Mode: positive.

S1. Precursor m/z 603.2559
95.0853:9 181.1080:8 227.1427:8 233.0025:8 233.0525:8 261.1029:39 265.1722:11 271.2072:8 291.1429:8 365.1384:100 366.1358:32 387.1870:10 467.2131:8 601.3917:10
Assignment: No confident match or formula. RT 284 s.

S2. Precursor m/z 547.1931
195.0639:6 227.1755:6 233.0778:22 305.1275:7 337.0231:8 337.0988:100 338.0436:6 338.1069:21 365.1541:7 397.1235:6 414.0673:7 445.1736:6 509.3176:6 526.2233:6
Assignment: No annotation. RT 175 s.

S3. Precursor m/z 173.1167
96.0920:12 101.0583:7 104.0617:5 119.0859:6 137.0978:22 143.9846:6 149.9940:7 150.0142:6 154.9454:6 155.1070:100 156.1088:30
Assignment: Ion C9H17O3+, likely [M+H]+ of C9H16O3; structure open. RT 225 s.
Peak formulas, by exact mass: 155.1070: C9H15O2+ (loss of H2O); 137.0978: C9H13O+ (loss of 2 H2O); 119.0859: C9H11+ (loss of 3 H2O); 101.0583: C5H9O2+ (loss of C4H8O)
Chance of each structure for C9H16O3 [M+H]+: 4-oxononanoic acid, CCCCCC(=O)CCC(=O)O (0.19); 6-(2-hydroxybutyl)oxan-2-one, CCC(O)CC1CCCC(=O)O1 (0.06); not listed (0.75)

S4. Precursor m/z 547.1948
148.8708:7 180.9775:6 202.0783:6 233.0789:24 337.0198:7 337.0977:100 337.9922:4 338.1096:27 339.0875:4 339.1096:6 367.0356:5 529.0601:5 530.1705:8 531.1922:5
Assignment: Precursor ion composition C20H32N6O10P+; no structure assigned. RT 106 s.
Peak formulas, by exact mass: 530.1705: C20H29N5O10P+ (loss of NH3)

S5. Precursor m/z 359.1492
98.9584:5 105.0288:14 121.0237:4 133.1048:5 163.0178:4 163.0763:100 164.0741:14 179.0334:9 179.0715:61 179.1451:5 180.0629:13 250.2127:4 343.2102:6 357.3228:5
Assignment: Ion C20H23O6+, likely [M+H]+ of C20H22O6; structure open. Class: Benzene and substituted derivatives. RT 315 s.
Peak formulas, by exact mass: 179.1451: C12H19O+ (loss of C8H4O5); 179.0715: C10H11O3+ (loss of C10H12O3); 179.0334: C9H7O4+ (loss of C11H16O2); 163.0763: C10H11O2+ (loss of C10H12O4)

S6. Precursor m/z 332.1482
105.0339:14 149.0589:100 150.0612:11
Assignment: Best structure, with high confidence: Diethylene glycol dibenzoate, O=C(OCCOCCOC(=O)c1ccccc1)c1ccccc1 (C18H18O5, [M+NH4]+). Class: Benzene and substituted derivatives. RT 328 s.
Peak formulas, by exact mass: 149.0589: C9H9O2+ (loss of C9H13NO3); 105.0339: C7H5O+ benzoyl
Chance of each structure for C18H18O5 [M+NH4]+: Diethylene glycol dibenzoate, O=C(OCCOCCOC(=O)c1ccccc1)c1ccccc1 (0.97); not listed (0.03)

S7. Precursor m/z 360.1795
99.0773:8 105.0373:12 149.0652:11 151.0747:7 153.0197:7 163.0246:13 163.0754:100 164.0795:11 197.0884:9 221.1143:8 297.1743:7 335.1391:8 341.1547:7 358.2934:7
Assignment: Composition C20H26NO5+; not identified further. Class: Benzene and substituted derivatives. RT 269 s.
Peak formulas, by exact mass: 163.0754: C10H11O2+ (loss of C10H15NO3); 153.0197: C7H5O4+; 151.0747: C9H11O2+

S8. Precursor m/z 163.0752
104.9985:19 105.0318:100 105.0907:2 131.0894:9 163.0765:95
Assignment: Composition C10H11O2+; not identified further. May be an in-source fragment. RT 283 s.
Peak formulas, by exact mass: 163.0765: C10H11O2+ precursor; 105.0318: C7H5O+ (loss of C3H6O)

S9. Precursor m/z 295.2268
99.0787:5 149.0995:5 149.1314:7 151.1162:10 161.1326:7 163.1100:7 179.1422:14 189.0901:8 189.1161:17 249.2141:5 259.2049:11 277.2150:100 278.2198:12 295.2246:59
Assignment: Ion C18H31O3+, likely [M+H]+ of C18H30O3; structure open. Class: Fatty Acyls. RT 249 s.
Peak formulas, by exact mass: 277.2150: C18H29O2+ (loss of H2O); 259.2049: C18H27O+ (loss of 2 H2O); 179.1422: C12H19O+ (loss of C6H12O2); 163.1100: C11H15O+ (loss of C7H16O2); 161.1326: C12H17+ (loss of C6H14O3); 149.1314: C11H17+ (loss of C7H14O3)

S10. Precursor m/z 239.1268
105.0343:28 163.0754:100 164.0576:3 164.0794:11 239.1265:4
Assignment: Ion C13H19O4+, likely [M+H]+ of C13H18O4; structure open. Class: Benzene and substituted derivatives. RT 238 s.
Peak formulas, by exact mass: 239.1265: C13H19O4+ precursor; 163.0754: C10H11O2+ (loss of C3H8O2); 105.0343: C7H5O+ (loss of C6H14O3)
Chance of each structure for C13H18O4 [M+H]+: 1-(2-hydroxypropoxy)propan-2-yl benzoate, CC(O)COCC(C)OC(=O)c1ccccc1 (0.30); 3-(3-hydroxypropoxy)propyl benzoate, O=C(OCCCOCCCO)c1ccccc1 (0.12); 2-(2-hydroxypropoxy)propyl benzoate, CC(O)COC(C)COC(=O)c1ccccc1 (0.06); 1-(1-hydroxypropan-2-yloxy)propan-2-yl benzoate, CC(CO)OCC(C)OC(=O)c1ccccc1 (0.06); 2-(1-hydroxypropan-2-yloxy)propyl benzoate, CC(CO)OC(C)COC(=O)c1ccccc1 (0.03); not listed (0.43)

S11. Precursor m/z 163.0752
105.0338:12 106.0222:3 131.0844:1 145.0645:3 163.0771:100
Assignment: Composition C10H11O2+; not identified further. May be an in-source fragment. RT 284 s.
Peak formulas, by exact mass: 163.0771: C10H11O2+ precursor; 145.0645: C10H9O+ (loss of H2O); 105.0338: C7H5O+ (loss of C3H6O)

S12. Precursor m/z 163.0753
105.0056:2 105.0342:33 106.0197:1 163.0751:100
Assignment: Composition C10H11O2+; not identified further. May be an in-source fragment. RT 238 s.
Peak formulas, by exact mass: 163.0751: C10H11O2+ precursor; 105.0342: C7H5O+ (loss of C3H6O)

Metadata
Organism: Homo sapiens
MS platform: maXis
Material: skin swab
Clinical group: deceased
Method: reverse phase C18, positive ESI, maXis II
Extract: 80% methanol
Treatment: decomposition of donor body outdoors
Dataset: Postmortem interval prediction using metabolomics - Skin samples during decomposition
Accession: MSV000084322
